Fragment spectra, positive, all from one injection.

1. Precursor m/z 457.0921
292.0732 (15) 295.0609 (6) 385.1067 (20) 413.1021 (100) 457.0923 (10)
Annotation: Unknown. It comes off at 590 s.

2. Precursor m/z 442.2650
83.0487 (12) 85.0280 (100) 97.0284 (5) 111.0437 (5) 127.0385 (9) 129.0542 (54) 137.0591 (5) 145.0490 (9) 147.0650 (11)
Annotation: Ion C19H40NO10+, likely [M+NH4]+ of C19H36O10; structure open. Class: Fatty Acyls. It comes off at 589 s.
Peak formulas, by exact mass: 83.0487 = C5H7O+ | 85.0280 = C4H5O2+ | 97.0284 = C5H5O2+ | 111.0437 = C6H7O2+ | 127.0385 = C6H7O3+ | 129.0542 = C6H9O3+ | 137.0591 = C8H9O2+ | 145.0490 = C6H9O4+ | 147.0650 = C6H11O4+

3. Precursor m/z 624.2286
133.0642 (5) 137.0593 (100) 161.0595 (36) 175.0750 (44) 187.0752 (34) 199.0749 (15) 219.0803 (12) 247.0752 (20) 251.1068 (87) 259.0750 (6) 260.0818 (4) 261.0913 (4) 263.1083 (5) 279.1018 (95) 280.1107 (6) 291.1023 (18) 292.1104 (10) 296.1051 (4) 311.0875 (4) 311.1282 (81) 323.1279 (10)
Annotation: Ion C29H38NO14+, likely [M+NH4]+ of C29H34O14; structure open. It comes off at 593 s.
Peak formulas, by exact mass: 133.0642 = C9H9O+ | 137.0593 = C8H9O2+ | 161.0595 = C10H9O2+ | 175.0750 = C11H11O2+ | 187.0752 = C12H11O2+ | 199.0749 = C13H11O2+ | 219.0803 = C16H11O+ | 247.0752 = C17H11O2+ | 251.1068 = C17H15O2+ | 259.0750 = C18H11O2+ | 280.1107 = C21H14N+ | 292.1104 = C22H14N+
Chance of each structure for C29H34O14 [M+NH4]+: COc1cc(C2Oc3c(OC)cc(C=CCOC4OC(COC(=O)CC(=O)O)C(O)C(O)C4O)cc3C2CO)ccc1O (in silico): 0.10 | none of these: 0.90

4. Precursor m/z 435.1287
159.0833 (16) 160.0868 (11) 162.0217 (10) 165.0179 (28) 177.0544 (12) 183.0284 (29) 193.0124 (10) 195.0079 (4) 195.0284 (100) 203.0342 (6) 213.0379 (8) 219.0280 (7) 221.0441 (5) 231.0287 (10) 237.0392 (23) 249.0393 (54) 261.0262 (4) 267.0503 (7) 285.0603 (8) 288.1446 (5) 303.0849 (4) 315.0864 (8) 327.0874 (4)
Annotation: Ion C21H23O10+, likely [M+H]+ of C21H22O10; structure open. It comes off at 587 s.
Peak formulas, by exact mass: 160.0868 = C11H12O+• | 165.0179 = C8H5O4+ | 177.0544 = C10H9O3+ | 183.0284 = C8H7O5+ | 193.0124 = C9H5O5+ | 195.0284 = C9H7O5+ | 203.0342 = C11H7O4+ | 213.0379 = C9H9O6+ | 219.0280 = C11H7O5+ | 221.0441 = C11H9O5+ | 231.0287 = C12H7O5+ | 237.0392 = C11H9O6+ | 249.0393 = C12H9O6+ | 285.0603 = C12H13O8+ | 303.0849 = C16H15O6+

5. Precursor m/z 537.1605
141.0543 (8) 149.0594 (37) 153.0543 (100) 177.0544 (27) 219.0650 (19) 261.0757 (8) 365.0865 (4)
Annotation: Ion C25H29O13+, likely [M+H]+ of C25H28O13; structure open. It comes off at 591 s.
Peak formulas, by exact mass: 141.0543 = C7H9O3+ | 149.0594 = C9H9O2+ | 153.0543 = C8H9O3+ | 177.0544 = C10H9O3+ | 219.0650 = C12H11O4+ | 261.0757 = C14H13O5+ | 365.0865 = C17H17O9+

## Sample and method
Species: Sorghum bicolor
MS platform: Orbitrap Fusion
Material: root
Method: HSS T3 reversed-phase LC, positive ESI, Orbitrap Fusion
Strain: accession PI56
Study: Sorghum Root Metabolomics
Repository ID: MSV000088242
